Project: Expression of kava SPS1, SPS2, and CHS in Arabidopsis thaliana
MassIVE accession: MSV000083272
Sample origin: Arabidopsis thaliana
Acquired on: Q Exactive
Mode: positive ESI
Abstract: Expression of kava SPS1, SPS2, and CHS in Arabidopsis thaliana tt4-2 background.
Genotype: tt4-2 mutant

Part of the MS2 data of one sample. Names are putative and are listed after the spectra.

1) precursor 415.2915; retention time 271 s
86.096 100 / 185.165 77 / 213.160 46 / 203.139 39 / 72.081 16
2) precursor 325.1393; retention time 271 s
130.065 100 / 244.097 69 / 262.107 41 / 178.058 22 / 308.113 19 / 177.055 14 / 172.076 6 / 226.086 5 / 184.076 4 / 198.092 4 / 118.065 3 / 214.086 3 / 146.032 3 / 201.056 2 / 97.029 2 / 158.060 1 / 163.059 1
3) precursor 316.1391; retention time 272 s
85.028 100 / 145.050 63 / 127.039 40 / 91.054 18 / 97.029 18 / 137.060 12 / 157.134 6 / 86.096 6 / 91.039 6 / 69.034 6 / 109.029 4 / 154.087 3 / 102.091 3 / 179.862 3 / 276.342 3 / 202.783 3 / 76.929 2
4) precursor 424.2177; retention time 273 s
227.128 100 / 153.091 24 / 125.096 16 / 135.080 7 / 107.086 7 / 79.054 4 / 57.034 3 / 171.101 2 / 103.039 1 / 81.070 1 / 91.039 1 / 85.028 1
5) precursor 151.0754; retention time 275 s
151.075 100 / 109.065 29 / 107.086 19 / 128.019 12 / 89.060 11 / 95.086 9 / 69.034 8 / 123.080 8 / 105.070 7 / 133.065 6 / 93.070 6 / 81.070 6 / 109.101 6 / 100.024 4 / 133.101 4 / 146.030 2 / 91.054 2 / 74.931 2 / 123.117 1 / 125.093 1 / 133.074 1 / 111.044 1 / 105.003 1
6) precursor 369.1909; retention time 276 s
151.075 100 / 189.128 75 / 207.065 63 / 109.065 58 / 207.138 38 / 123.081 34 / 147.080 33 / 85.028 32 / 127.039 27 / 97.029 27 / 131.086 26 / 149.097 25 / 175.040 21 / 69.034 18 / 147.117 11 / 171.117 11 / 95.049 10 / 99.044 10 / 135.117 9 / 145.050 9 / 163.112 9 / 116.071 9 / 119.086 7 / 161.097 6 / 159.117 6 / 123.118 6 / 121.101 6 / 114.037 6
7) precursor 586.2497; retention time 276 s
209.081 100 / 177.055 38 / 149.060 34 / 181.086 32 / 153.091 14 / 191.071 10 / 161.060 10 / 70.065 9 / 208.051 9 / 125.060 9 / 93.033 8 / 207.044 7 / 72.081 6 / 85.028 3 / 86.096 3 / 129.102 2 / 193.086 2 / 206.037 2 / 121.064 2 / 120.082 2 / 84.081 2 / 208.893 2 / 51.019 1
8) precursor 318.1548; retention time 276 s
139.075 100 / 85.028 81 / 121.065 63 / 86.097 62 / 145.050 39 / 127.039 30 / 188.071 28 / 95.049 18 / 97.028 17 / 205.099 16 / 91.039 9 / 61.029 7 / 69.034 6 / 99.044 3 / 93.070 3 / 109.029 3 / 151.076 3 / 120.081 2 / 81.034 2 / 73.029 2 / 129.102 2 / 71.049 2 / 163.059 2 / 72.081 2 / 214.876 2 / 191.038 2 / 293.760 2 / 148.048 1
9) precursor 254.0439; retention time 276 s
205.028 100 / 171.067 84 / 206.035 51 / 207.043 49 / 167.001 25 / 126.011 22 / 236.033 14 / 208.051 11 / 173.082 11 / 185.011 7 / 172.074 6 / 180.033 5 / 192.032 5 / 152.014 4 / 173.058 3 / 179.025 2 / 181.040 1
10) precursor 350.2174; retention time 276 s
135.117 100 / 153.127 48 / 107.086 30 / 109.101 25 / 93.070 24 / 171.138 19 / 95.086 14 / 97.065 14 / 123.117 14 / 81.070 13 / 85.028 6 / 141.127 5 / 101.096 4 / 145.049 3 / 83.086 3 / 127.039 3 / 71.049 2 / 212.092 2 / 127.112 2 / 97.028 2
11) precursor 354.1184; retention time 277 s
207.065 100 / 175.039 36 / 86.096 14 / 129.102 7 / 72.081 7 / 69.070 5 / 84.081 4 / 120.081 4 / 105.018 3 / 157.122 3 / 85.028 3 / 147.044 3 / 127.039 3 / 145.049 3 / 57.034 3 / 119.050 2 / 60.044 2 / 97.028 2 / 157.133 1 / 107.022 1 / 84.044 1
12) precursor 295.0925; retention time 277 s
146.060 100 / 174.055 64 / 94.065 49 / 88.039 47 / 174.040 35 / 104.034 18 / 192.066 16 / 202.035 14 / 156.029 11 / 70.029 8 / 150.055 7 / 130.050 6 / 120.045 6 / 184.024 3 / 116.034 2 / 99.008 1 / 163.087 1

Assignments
1 (415.2915): Assigned ions: 213.160 C11H21N2O2+, 203.139 C9H19N2O3+, 185.165 C10H21N2O+, 86.096 C5H12N+, 72.081 C4H10N+. Ion C20H39N4O5+, likely [M+H]+ of C20H38N4O5; structure open. Likely class: Polypeptides.
2 (325.1393): Ion C15H21N2O6+, likely [M+NH4]+ of C15H17NO6; structure open.
3 (316.1391): Ion C14H22NO7+, likely [M+NH4]+ of C14H18O7; structure open. Likely class: Organooxygen compounds.
Possible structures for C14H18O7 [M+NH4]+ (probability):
  O=C(Cc1ccccc1)OC1OC(CO)C(O)C(O)C1O (in silico) 0.18
  O=C(Cc1ccccc1)OC1OC(C(O)CO)C(O)C1O 0.06
  none of these 0.76
4 (424.2177): Peaks explained: 227.128 C12H19O4+, 153.091 C9H13O2+. Ion C18H34NO10+, likely [M+NH4]+ of C18H30O10; structure open.
5 (151.0754): Ion formula C9H11O2+; adduct and structure open.
6 (369.1909): Ion formula C19H29O7+; adduct and structure open.
7 (586.2497): Ion formula C27H40NO13+; adduct and structure open.
8 (318.1548): Ion formula C14H24NO7+; adduct and structure open.
9 (254.0439): Main product ions: 171.067 C9H7N4+, 126.011 C6H5ClN+. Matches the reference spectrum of Imidacloprid-olefin. Formula C9H8ClN5O2, ion [M+H]+, structure O=[N+]([O-])Nc1nccn1Cc1ccc(Cl)nc1.
10 (350.2174): Ion C16H32NO7+, likely [M+NH4]+ of C16H28O7; structure open.
11 (354.1184): Fragments: 207.065 C11H11O4+, 175.039 C10H7O3+, 86.096 C5H12N+, 72.081 C4H10N+, 69.070 C5H9+. Ion C16H20NO8+, likely [M+H]+ of C16H19NO8; structure open.
Possible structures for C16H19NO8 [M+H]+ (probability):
  COc1cc(C=CC(=O)NC(CCC(=O)O)C(=O)O)cc(OC)c1O (in silico) 0.21
  none of these 0.79
12 (295.0925): Fragments: 174.055 C10H8NO2+, 174.040 C6H8NO5+, 146.060 C9H8NO+, 104.034 C3H6NO3+, 94.065 C6H8N+, 88.039 C3H6NO2+. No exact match. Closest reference: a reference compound, CC(=O)NC(CC(=O)c1ccccc1N)C(=O)O ([M+H]+ 251.1026), shifted by +43.9898 (+CO2). Ion C13H15N2O6+, neutral C13H14N2O6. Likely change: a carboxyl group added.
